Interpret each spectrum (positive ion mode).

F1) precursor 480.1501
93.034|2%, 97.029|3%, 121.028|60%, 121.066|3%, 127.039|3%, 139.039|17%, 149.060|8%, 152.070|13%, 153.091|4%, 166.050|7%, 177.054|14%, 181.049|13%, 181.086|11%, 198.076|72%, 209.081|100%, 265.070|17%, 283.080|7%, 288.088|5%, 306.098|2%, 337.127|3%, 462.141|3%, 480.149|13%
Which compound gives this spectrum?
Ion formula C22H26NO11+; adduct and structure open. Retention 219 s.
Peak formulas, by exact mass: 480.149: precursor | 288.088: C15H14NO5+ | 283.080: C13H15O7+ | 265.070: C13H13O6+ | 209.081: C11H13O4+ | 198.076: C9H12NO4+ | 181.086: C10H13O3+ | 181.049: C9H9O4+ | 177.054: C10H9O3+ | 166.050: C8H8NO3+ | 153.091: C9H13O2+ | 152.070: C8H10NO2+ | 149.060: C9H9O2+ | 139.039: C7H7O3+ | 121.028: C7H5O2+

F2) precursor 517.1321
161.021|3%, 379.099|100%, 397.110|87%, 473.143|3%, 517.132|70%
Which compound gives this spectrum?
Likely formula C23H26O12 ([M+Na]+, ion C23H26NaO12+). Retention 284 s.
Peak formulas, by exact mass: 517.132: precursor | 397.110: C16H22NaO10+ | 379.099: C16H20NaO9+

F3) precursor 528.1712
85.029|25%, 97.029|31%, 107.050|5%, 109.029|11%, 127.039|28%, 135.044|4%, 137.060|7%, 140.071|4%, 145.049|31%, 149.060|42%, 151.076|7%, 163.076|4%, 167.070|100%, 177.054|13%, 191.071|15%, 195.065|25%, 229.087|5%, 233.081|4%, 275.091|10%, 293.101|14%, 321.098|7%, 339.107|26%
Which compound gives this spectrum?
Likely formula C23H26O13 ([M+NH4]+, ion C23H30NO13+). Retention 261 s.
Peak formulas, by exact mass: 339.107: C16H19O8+ | 321.098: C16H17O7+ | 293.101: C15H17O6+ | 275.091: C15H15O5+ | 233.081: C13H13O4+ | 229.087: C14H13O3+ | 195.065: C10H11O4+ | 191.071: C11H11O3+ | 177.054: C10H9O3+ | 167.070: C9H11O3+ | 163.076: C10H11O2+ | 151.076: C9H11O2+ | 149.060: C9H9O2+ | 145.049: C6H9O4+ | 137.060: C8H9O2+ | 135.044: C8H7O2+ | 127.039: C6H7O3+ | 109.029: C6H5O2+ | 107.050: C7H7O+ | 97.029: C5H5O2+ | 85.029: C4H5O2+

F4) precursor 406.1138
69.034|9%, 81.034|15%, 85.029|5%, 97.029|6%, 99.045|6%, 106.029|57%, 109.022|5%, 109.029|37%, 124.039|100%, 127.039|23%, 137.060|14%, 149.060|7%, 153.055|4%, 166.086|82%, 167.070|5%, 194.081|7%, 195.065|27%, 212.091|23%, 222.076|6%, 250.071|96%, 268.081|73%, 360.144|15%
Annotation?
Likely formula C19H19NO9 ([M+H]+, ion C19H20NO9+). Retention 275 s.
Candidates for C19H19NO9 [M+H]+, with the chance of each: 0.12 O=C(OCC1OC(Oc2ccccc2C(=O)O)C(O)C(O)C1O)c1cccnc1 (in silico) | 0.03 O=C(OCC1OC(OC(=O)c2ccc(O)cc2)C(O)C(O)C1O)c1cccnc1 (in silico) | 0.85 none of these
Peak formulas, by exact mass: 268.081: C12H14NO6+ | 250.071: C12H12NO5+ | 222.076: C11H12NO4+ | 212.091: C10H14NO4+ | 195.065: C10H11O4+ | 194.081: C10H12NO3+ | 167.070: C9H11O3+ | 166.086: C9H12NO2+ | 149.060: C9H9O2+ | 137.060: C8H9O2+ | 127.039: C6H7O3+ | 124.039: C6H6NO2+ | 109.029: C6H5O2+ | 106.029: C6H4NO+ | 99.045: C5H7O2+ | 97.029: C5H5O2+ | 85.029: C4H5O2+ | 81.034: C5H5O+ | 69.034: C4H5O+

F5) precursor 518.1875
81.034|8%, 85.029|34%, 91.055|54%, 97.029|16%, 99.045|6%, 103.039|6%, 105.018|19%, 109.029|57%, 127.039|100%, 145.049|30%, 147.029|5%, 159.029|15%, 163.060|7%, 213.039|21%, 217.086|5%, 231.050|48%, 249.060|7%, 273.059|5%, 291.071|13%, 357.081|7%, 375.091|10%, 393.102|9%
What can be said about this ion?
Likely formula C22H28O13 ([M+NH4]+, ion C22H32NO13+). Retention 303 s.
Peak formulas, by exact mass: 393.102: C15H21O12+ | 375.091: C15H19O11+ | 357.081: C15H17O10+ | 291.071: C11H15O9+ | 249.060: C9H13O8+ | 231.050: C9H11O7+ | 217.086: C13H13O3+ | 213.039: C9H9O6+ | 163.060: C6H11O5+ | 159.029: C6H7O5+ | 147.029: C5H7O5+ | 145.049: C6H9O4+ | 127.039: C6H7O3+ | 109.029: C6H5O2+ | 105.018: C3H5O4+ | 103.039: C4H7O3+ | 99.045: C5H7O2+ | 97.029: C5H5O2+ | 91.055: C7H7+ | 85.029: C4H5O2+ | 81.034: C5H5O+

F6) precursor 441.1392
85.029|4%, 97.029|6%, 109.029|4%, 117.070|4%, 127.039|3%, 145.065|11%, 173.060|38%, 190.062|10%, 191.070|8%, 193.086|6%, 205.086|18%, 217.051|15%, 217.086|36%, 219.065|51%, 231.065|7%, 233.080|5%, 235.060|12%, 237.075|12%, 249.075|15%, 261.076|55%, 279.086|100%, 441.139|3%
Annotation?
Ion formula C20H25O11+; adduct and structure open. Retention 265 s.
Peak formulas, by exact mass: 441.139: precursor | 279.086: C14H15O6+ | 261.076: C14H13O5+ | 249.075: C13H13O5+ | 237.075: C12H13O5+ | 235.060: C12H11O5+ | 233.080: C13H13O4+ | 231.065: C13H11O4+ | 219.065: C12H11O4+ | 217.086: C13H13O3+ | 217.051: C12H9O4+ | 205.086: C12H13O3+ | 193.086: C11H13O3+ | 191.070: C11H11O3+ | 190.062: C11H10O3+• | 173.060: C11H9O2+ | 145.065: C10H9O+ | 97.029: C5H5O2+ | 85.029: C4H5O2+

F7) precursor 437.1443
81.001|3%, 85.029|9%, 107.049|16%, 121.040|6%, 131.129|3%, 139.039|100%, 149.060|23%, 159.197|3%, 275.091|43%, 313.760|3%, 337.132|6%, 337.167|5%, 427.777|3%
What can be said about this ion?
OCC1OC(Oc2cc(O)c3c(c2)OC(c2ccc(O)cc2)C(O)C3)C(O)C(O)C1O or a close isomer (C21H24O10, [M+H]+). Likely class: Flavonoids. Retention 207 s.
Candidates for C21H24O10 [M+H]+, with the chance of each: 0.38 OCC1OC(Oc2cc(O)c3c(c2)OC(c2ccc(O)cc2)C(O)C3)C(O)C(O)C1O | 0.07 epiafzelechin 3-o-beta-d-allopyranoside, OCC1OC(OC2Cc3c(O)cc(O)cc3OC2c2ccc(O)cc2)C(O)C(O)C1O | 0.04 OCC1OC(Oc2cc(O)cc3c2CC(O)C(c2ccc(O)cc2)O3)C(O)C(O)C1O | 0.04 OCC1OC(Oc2ccc(C3Oc4cc(O)cc(O)c4CC3O)cc2)C(O)C(O)C1O | 0.47 none of these
Peak formulas, by exact mass: 337.167: C18H25O6+ loss of C3O4 | 275.091: C15H15O5+ | 149.060: C9H9O2+ | 139.039: C7H7O3+ | 107.049: C7H7O+ | 85.029: C4H5O2+

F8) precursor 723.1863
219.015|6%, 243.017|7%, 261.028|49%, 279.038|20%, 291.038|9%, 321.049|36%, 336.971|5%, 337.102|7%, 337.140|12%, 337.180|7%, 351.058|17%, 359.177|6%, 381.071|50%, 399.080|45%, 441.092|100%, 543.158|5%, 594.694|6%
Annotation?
Ion C24H40N2O21P+; neutral C24H39N2O21P, RDBE 7; structure open. Retention 113 s.
Peak formulas, by exact mass: 441.092: C14H22N2O12P+ | 399.080: C12H20N2O11P+ | 337.180: C22H25O3+ | 336.971: C8H6N2O11P+ | 291.038: C9H12N2O7P+ | 279.038: C8H12N2O7P+ | 261.028: C8H10N2O6P+ | 243.017: C8H8N2O5P+

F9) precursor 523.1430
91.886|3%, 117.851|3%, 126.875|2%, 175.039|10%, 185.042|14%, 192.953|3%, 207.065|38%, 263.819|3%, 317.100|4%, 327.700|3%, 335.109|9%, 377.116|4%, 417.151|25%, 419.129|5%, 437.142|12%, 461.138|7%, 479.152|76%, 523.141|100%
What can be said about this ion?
Likely formula C22H28O13 ([M+Na]+, ion C22H28NaO13+). Retention 302 s.
Peak formulas, by exact mass: 523.141: precursor | 479.152: C21H28NaO11+ loss of CO2 | 437.142: C19H26NaO10+ loss of C3H2O3 | 417.151: C20H26NaO8+ | 335.109: C15H20NaO7+ | 317.100: C15H18NaO6+ | 207.065: C11H11O4+ | 185.042: C6H10NaO5+ | 175.039: C10H7O3+

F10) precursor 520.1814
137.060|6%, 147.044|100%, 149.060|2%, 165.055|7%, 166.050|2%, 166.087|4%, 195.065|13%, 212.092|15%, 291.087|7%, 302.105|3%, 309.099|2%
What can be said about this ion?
Likely formula C25H29NO11 ([M+H]+, ion C25H30NO11+). Retention 243 s.
Peak formulas, by exact mass: 291.087: C15H15O6+ | 212.092: C10H14NO4+ | 195.065: C10H11O4+ | 166.087: C9H12NO2+ | 165.055: C9H9O3+ | 147.044: C9H7O2+ | 137.060: C8H9O2+

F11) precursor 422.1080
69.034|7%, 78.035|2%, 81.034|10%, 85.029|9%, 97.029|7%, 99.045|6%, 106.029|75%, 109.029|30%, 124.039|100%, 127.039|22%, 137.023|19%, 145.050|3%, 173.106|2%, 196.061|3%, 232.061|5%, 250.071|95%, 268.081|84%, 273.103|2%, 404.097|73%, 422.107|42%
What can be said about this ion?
Ion formula C19H20NO10+; adduct and structure open. Retention 244 s.
Peak formulas, by exact mass: 422.107: precursor | 404.097: C19H18NO9+ loss of H2O | 268.081: C12H14NO6+ | 250.071: C12H12NO5+ | 232.061: C12H10NO4+ | 137.023: C7H5O3+ | 127.039: C6H7O3+ | 124.039: C6H6NO2+ | 109.029: C6H5O2+ | 106.029: C6H4NO+ | 99.045: C5H7O2+ | 97.029: C5H5O2+ | 85.029: C4H5O2+ | 81.034: C5H5O+ | 69.034: C4H5O+

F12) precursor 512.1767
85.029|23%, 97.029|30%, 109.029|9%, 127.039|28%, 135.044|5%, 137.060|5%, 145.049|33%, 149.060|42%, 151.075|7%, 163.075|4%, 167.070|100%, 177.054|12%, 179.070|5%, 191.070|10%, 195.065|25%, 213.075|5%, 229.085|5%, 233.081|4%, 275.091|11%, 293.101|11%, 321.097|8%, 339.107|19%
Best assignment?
Likely formula C23H26O12 ([M+NH4]+, ion C23H30NO12+). Retention 285 s.
Peak formulas, by exact mass: 339.107: C16H19O8+ | 321.097: C16H17O7+ | 293.101: C15H17O6+ | 275.091: C15H15O5+ | 229.085: C14H13O3+ | 213.075: C10H13O5+ | 195.065: C10H11O4+ | 191.070: C11H11O3+ | 179.070: C10H11O3+ | 177.054: C10H9O3+ | 167.070: C9H11O3+ | 163.075: C10H11O2+ | 151.075: C9H11O2+ | 149.060: C9H9O2+ | 145.049: C6H9O4+ | 137.060: C8H9O2+ | 135.044: C8H7O2+ | 127.039: C6H7O3+ | 109.029: C6H5O2+ | 97.029: C5H5O2+ | 85.029: C4H5O2+

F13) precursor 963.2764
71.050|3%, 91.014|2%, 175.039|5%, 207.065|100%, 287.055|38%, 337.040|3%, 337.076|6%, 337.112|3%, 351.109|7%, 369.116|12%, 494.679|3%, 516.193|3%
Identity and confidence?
Ion formula C44H51O24+; adduct and structure open. Retention 278 s.
Peak formulas, by exact mass: 351.109: C17H19O8+ | 337.076: C12H17O11+ | 287.055: C15H11O6+ | 207.065: C11H11O4+ | 175.039: C10H7O3+

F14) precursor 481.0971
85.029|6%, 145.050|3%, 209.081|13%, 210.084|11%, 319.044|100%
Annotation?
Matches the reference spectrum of Myricetin-3-O-galactoside. Formula C21H20O13, ion [M+H]+, structure O=c1c(OC2OC(CO)C(O)C(O)C2O)c(-c2cc(O)c(O)c(O)c2)oc2cc(O)cc(O)c12. Isomers are not excluded. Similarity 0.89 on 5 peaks. Retention 246 s.
Peak formulas, by exact mass: 319.044: C15H11O8+ | 145.050: C6H9O4+ | 85.029: C4H5O2+

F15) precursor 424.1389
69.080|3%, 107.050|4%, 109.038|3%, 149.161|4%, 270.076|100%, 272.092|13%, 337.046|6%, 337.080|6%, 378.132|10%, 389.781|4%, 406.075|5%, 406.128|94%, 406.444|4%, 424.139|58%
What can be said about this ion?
Likely formula C23H21NO7 ([M+H]+, ion C23H22NO7+). Retention 234 s.
Peak formulas, by exact mass: 424.139: precursor | 406.128: C23H20NO6+ loss of H2O | 378.132: C22H20NO5+ loss of CH2O2 | 272.092: C15H14NO4+ | 270.076: C15H12NO4+ | 107.050: C7H7O+

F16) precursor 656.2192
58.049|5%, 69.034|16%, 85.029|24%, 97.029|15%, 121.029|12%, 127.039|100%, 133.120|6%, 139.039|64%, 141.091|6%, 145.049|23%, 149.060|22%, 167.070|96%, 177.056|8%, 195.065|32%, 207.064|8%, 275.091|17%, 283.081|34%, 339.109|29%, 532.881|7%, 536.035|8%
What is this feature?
Tentative composition C29H38NO16+. Retention 290 s.
Peak formulas, by exact mass: 339.109: C16H19O8+ | 283.081: C13H15O7+ | 275.091: C15H15O5+ | 207.064: C11H11O4+ | 195.065: C10H11O4+ | 167.070: C9H11O3+ | 149.060: C9H9O2+ | 145.049: C6H9O4+ | 141.091: C8H13O2+ | 139.039: C7H7O3+ | 127.039: C6H7O3+ | 121.029: C7H5O2+ | 97.029: C5H5O2+ | 85.029: C4H5O2+ | 69.034: C4H5O+

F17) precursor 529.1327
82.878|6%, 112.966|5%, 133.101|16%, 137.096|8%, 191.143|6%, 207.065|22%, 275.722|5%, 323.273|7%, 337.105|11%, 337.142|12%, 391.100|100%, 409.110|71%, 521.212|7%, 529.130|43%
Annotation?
Likely formula C24H26O12 ([M+Na]+, ion C24H26NaO12+). Retention 325 s.
Peak formulas, by exact mass: 529.130: precursor | 409.110: C17H22NaO10+ | 391.100: C17H20NaO9+ | 337.105: C18H18NaO5+ | 207.065: C11H11O4+ | 191.143: C13H19O+ | 137.096: C9H13O+ | 133.101: C10H13+

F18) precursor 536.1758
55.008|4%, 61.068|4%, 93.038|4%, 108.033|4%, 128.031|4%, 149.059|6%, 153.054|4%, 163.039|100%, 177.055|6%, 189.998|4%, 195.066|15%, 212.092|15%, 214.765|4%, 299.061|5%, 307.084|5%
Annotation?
Ion formula C25H30NO12+; adduct and structure open. Retention 229 s.
Peak formulas, by exact mass: 299.061: C9H15O11+ | 212.092: C10H14NO4+ | 195.066: C10H11O4+ | 189.998: C5H4NO7+ | 177.055: C10H9O3+ | 163.039: C9H7O3+ | 153.054: C8H9O3+ | 149.059: C9H9O2+

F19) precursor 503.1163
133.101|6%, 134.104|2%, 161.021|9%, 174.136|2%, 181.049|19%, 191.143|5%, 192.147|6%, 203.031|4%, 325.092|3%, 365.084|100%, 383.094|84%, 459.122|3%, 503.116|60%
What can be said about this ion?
Likely formula C22H24O12 ([M+Na]+, ion C22H24NaO12+). Likely class: Tannins. Retention 302 s.
Candidates for C22H24O12 [M+Na]+, with the chance of each: 0.15 COc1cc(C(=O)OCC2OC(Oc3ccccc3C(=O)O)C(O)C(O)C2O)cc(OC)c1O (in silico) | 0.85 none of these
Peak formulas, by exact mass: 503.116: precursor | 383.094: C15H20NaO10+ | 365.084: C15H18NaO9+ | 191.143: C13H19O+ | 181.049: C9H9O4+ | 161.021: C7H6NaO3+ | 133.101: C10H13+

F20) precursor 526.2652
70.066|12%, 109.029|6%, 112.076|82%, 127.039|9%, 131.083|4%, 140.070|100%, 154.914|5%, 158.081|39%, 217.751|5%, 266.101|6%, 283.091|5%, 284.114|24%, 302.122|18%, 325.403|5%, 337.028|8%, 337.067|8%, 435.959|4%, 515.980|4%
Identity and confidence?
Ion formula C26H40NO10+; adduct and structure open. Retention 287 s.
Peak formulas, by exact mass: 302.122: C13H20NO7+ | 284.114: C13H18NO6+ | 158.081: C7H12NO3+ | 140.070: C7H10NO2+ | 127.039: C6H7O3+ | 112.076: C6H10NO+ | 109.029: C6H5O2+ | 70.066: C4H8N+

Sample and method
Organism or sample type: Goeppertia zebrina
Instrument: Orbitrap Fusion
Material: stem
Setting: botanical garden, adult live plants
Study: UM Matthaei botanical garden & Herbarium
Tags: Plant peptides
